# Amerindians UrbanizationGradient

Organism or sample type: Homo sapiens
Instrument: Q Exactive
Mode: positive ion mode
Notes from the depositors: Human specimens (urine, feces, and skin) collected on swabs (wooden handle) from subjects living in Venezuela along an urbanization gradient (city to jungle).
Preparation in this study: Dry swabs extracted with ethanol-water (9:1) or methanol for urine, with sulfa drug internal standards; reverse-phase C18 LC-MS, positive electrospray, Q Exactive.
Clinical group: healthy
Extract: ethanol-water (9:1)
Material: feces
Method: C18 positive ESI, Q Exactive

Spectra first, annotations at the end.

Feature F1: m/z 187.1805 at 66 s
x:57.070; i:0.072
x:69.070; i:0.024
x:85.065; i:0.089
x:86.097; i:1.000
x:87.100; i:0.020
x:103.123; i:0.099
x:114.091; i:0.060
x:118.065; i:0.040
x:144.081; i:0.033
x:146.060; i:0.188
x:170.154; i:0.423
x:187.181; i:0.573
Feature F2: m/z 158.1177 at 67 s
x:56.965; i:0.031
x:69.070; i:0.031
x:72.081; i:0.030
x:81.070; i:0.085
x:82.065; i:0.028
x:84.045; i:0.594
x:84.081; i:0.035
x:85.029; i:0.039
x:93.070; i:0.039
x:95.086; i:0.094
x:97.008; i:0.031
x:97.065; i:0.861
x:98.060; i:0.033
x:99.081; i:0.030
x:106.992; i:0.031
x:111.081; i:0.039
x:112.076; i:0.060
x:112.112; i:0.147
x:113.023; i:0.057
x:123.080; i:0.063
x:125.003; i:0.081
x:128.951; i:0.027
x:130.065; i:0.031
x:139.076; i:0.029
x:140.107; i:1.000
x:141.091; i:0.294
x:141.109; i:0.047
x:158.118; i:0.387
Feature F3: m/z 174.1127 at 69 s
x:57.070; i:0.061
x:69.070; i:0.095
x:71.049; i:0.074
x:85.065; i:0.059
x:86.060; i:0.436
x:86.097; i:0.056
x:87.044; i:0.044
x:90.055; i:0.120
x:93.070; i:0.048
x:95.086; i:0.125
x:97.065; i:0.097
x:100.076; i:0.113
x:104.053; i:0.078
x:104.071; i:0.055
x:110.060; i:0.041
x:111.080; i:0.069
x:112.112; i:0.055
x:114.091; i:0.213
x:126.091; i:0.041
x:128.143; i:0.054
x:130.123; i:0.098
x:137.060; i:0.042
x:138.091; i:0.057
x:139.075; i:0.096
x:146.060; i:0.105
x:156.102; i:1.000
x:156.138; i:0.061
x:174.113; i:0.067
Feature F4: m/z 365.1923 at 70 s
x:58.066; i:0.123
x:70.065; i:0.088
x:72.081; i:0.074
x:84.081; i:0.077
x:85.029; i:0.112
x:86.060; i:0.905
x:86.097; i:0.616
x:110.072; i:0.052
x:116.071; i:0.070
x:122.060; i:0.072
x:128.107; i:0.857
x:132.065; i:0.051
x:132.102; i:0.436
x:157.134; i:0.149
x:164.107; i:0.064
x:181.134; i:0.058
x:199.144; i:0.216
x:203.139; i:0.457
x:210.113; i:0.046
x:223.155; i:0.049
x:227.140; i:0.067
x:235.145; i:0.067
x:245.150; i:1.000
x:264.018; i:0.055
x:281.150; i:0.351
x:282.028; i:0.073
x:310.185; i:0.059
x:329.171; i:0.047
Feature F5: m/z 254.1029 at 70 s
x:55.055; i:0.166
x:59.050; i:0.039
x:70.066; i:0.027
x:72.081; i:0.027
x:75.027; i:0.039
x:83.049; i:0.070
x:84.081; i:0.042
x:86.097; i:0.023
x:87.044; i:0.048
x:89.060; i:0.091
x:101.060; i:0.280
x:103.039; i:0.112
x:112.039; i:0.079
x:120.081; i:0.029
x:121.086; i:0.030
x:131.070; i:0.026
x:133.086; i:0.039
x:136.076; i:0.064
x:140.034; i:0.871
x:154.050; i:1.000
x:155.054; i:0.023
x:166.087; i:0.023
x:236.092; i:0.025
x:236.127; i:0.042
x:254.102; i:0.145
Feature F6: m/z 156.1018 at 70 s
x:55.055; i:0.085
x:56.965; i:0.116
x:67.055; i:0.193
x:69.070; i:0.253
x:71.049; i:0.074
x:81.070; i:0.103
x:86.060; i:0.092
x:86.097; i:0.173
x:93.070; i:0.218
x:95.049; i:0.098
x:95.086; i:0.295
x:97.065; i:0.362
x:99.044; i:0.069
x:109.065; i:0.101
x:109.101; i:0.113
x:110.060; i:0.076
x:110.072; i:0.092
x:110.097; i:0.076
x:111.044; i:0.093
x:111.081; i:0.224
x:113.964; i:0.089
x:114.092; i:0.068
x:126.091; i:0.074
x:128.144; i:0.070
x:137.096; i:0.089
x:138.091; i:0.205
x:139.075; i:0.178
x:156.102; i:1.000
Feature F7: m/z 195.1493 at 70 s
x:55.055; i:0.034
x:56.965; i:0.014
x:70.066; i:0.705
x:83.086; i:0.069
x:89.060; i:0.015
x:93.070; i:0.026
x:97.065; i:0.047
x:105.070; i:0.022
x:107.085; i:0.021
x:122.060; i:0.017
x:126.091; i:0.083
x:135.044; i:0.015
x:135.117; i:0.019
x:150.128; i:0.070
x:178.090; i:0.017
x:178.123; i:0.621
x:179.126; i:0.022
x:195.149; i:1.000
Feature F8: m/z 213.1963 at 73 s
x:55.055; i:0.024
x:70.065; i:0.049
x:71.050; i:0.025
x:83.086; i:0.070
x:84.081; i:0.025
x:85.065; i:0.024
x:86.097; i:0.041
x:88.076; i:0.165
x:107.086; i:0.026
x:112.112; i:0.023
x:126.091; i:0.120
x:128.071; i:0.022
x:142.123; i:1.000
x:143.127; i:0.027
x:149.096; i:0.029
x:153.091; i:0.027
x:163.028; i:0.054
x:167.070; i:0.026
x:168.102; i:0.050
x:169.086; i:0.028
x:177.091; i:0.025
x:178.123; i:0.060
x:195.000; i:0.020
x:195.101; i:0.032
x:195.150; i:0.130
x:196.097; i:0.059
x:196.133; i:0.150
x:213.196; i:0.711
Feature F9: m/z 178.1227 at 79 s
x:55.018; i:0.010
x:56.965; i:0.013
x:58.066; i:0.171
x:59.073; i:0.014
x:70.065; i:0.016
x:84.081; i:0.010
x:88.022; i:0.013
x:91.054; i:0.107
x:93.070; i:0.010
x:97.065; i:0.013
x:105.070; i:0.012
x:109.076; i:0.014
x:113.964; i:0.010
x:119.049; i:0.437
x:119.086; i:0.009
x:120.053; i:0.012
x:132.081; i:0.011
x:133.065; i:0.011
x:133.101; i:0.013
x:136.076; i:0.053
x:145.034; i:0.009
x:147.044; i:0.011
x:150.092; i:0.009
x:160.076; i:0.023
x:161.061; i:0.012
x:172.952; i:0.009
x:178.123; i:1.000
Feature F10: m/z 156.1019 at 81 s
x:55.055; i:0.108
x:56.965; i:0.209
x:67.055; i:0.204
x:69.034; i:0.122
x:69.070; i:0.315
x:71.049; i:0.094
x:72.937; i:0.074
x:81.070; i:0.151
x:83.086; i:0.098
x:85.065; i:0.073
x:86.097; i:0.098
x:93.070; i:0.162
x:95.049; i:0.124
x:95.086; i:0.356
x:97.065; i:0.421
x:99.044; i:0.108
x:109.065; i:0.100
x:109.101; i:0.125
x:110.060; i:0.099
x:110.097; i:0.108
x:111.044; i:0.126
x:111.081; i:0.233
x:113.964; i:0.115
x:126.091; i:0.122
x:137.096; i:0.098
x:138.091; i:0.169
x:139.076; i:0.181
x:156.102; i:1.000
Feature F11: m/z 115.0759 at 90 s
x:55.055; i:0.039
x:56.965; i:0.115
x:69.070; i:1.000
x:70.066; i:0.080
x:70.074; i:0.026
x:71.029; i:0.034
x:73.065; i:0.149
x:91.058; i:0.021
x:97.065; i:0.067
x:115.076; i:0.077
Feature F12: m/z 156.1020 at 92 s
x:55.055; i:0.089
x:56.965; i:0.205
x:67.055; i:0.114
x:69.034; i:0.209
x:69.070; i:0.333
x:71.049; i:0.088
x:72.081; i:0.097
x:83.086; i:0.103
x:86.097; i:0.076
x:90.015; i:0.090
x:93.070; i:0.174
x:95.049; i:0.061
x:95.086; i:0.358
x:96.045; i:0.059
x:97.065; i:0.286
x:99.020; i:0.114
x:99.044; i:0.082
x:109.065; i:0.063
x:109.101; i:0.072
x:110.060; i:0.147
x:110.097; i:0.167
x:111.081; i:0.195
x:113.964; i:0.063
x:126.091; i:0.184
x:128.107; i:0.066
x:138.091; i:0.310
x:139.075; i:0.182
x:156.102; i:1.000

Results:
F1 (187.1805): The ion is C10H23N2O+. Likely class: Carboximidic acids and derivatives.
Fragment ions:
  57.070 C4H9+
  85.065 C5H9O+
  86.097 C5H12N+
  103.123 C5H15N2+
  114.091 C6H12NO+
  170.154 C10H20NO+
  187.181 C10H23N2O+ precursor
F2 (158.1177): Likely formula C8H15NO2 ([M+H]+, ion C8H16NO2+).
Fragment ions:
  81.070 C6H9+
  84.045 C4H6NO+
  95.086 C7H11+
  97.065 C6H9O+
  112.076 C6H10NO+
  112.112 C7H14N+
  123.080 C8H11O+
  140.107 C8H14NO+
  141.091 C8H13O2+
  158.118 C8H16NO2+ precursor
F3 (174.1127): The ion is C8H16NO3+.
Fragment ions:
  57.070 C4H9+
  69.070 C5H9+
  71.049 C4H7O+
  85.065 C5H9O+
  86.060 C4H8NO+
  86.097 C5H12N+
  87.044 C4H7O2+
  90.055 C3H8NO2+
  93.070 C7H9+
  95.086 C7H11+
  97.065 C6H9O+
  100.076 C5H10NO+
  104.071 C4H10NO2+
  110.060 C6H8NO+
  111.080 C7H11O+
  112.112 C7H14N+
  114.091 C6H12NO+
  126.091 C7H12NO+
  130.123 C7H16NO+
  138.091 C8H12NO+
  139.075 C8H11O2+
  156.102 C8H14NO2+
  174.113 C8H16NO3+ precursor
F4 (365.1923): Likely formula C15H28N2O8 ([M+H]+, ion C15H29N2O8+). Likely class: Carboxylic acids and derivatives.
Fragment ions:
  58.066 C3H8N+
  70.065 C4H8N+
  72.081 C4H10N+
  84.081 C5H10N+
  85.029 C4H5O2+
  86.060 C4H8NO+
  86.097 C5H12N+
  116.071 C5H10NO2+
  122.060 C7H8NO+
  128.107 C7H14NO+
  132.065 C5H10NO3+
  132.102 C6H14NO2+
  157.134 C8H17N2O+
  164.107 C10H14NO+
  181.134 C10H17N2O+
  199.144 C10H19N2O2+
  203.139 C9H19N2O3+
  223.155 C10H23O5+
  227.140 C11H19N2O3+
  235.145 C13H19N2O2+
  245.150 C11H21N2O4+
  281.150 C14H21N2O4+
  310.185 C13H28NO7+
  329.171 C15H25N2O6+
F5 (254.1029): Likely formula C12H15NO5 ([M+H]+, ion C12H16NO5+).
Fragment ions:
  55.055 C4H7+
  83.049 C5H7O+
  84.081 C5H10N+
  87.044 C4H7O2+
  89.060 C4H9O2+
  101.060 C5H9O2+
  103.039 C4H7O3+
  112.039 C5H6NO2+
  136.076 C8H10NO+
  140.034 C6H6NO3+
  154.050 C7H8NO3+
  254.102 C12H16NO5+ precursor
F6 (156.1018): The ion is C8H14NO2+.
Fragment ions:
  55.055 C4H7+
  67.055 C5H7+
  69.070 C5H9+
  71.049 C4H7O+
  81.070 C6H9+
  86.060 C4H8NO+
  86.097 C5H12N+
  93.070 C7H9+
  95.049 C6H7O+
  95.086 C7H11+
  97.065 C6H9O+
  99.044 C5H7O2+
  109.065 C7H9O+
  110.060 C6H8NO+
  110.097 C7H12N+
  111.044 C6H7O2+
  111.081 C7H11O+
  114.092 C6H12NO+
  126.091 C7H12NO+
  138.091 C8H12NO+
  139.075 C8H11O2+
  156.102 C8H14NO2+ precursor
F7 (195.1493): The ion is C11H19N2O+.
Fragment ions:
  55.055 C4H7+
  70.066 C4H8N+
  83.086 C6H11+
  97.065 C6H9O+
  126.091 C7H12NO+
  150.128 C10H16N+
  178.123 C11H16NO+
  195.149 C11H19N2O+ precursor
F8 (213.1963): Likely formula C12H24N2O ([M+H]+, ion C12H25N2O+).
Fragment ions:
  70.065 C4H8N+
  83.086 C6H11+
  86.097 C5H12N+
  88.076 C4H10NO+
  126.091 C7H12NO+
  142.123 C8H16NO+
  213.196 C12H25N2O+ precursor
F9 (178.1227): The ion is C11H16NO+.
Fragment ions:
  58.066 C3H8N+
  91.054 C7H7+
  119.049 C8H7O+
  136.076 C8H10NO+
  178.123 C11H16NO+ precursor
Candidates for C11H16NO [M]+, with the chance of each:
  (2-formylphenyl)methyl-trimethylazanium, C[N+](C)(C)Cc1ccccc1C=O 0.16
  trimethyl(phenacyl)azanium, C[N+](C)(C)CC(=O)c1ccccc1 0.09
  (3-formylphenyl)methyl-trimethylazanium, C[N+](C)(C)Cc1cccc(C=O)c1 0.06
  not listed 0.69
F10 (156.1019): The ion is C8H14NO2+.
Fragment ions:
  55.055 C4H7+
  67.055 C5H7+
  69.034 C4H5O+
  69.070 C5H9+
  71.049 C4H7O+
  81.070 C6H9+
  83.086 C6H11+
  85.065 C5H9O+
  86.097 C5H12N+
  93.070 C7H9+
  95.049 C6H7O+
  95.086 C7H11+
  97.065 C6H9O+
  99.044 C5H7O2+
  109.065 C7H9O+
  110.060 C6H8NO+
  110.097 C7H12N+
  111.044 C6H7O2+
  111.081 C7H11O+
  126.091 C7H12NO+
  138.091 C8H12NO+
  139.076 C8H11O2+
  156.102 C8H14NO2+ precursor
F11 (115.0759): Likely formula C6H10O2 ([M+H]+, ion C6H11O2+). Likely class: Lactones.
Fragment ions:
  69.070 C5H9+
  73.065 C4H9O+
  97.065 C6H9O+
  115.076 C6H11O2+ precursor
Candidates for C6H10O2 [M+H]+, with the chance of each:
  Caprolactone, O=C1CCCCCO1 0.27
  5-Hexanolide, CC1CCCC(=O)O1 0.05
  Gamma-Caprolactone, CCC1CCC(=O)O1 0.04
  not listed 0.64
F12 (156.1020): The ion is C8H14NO2+.
Fragment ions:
  55.055 C4H7+
  67.055 C5H7+
  69.034 C4H5O+
  69.070 C5H9+
  71.049 C4H7O+
  72.081 C4H10N+
  83.086 C6H11+
  86.097 C5H12N+
  93.070 C7H9+
  95.049 C6H7O+
  95.086 C7H11+
  96.045 C5H6NO+
  97.065 C6H9O+
  99.044 C5H7O2+
  109.065 C7H9O+
  110.060 C6H8NO+
  110.097 C7H12N+
  111.081 C7H11O+
  126.091 C7H12NO+
  128.107 C7H14NO+
  138.091 C8H12NO+
  139.075 C8H11O2+
  156.102 C8H14NO2+ precursor
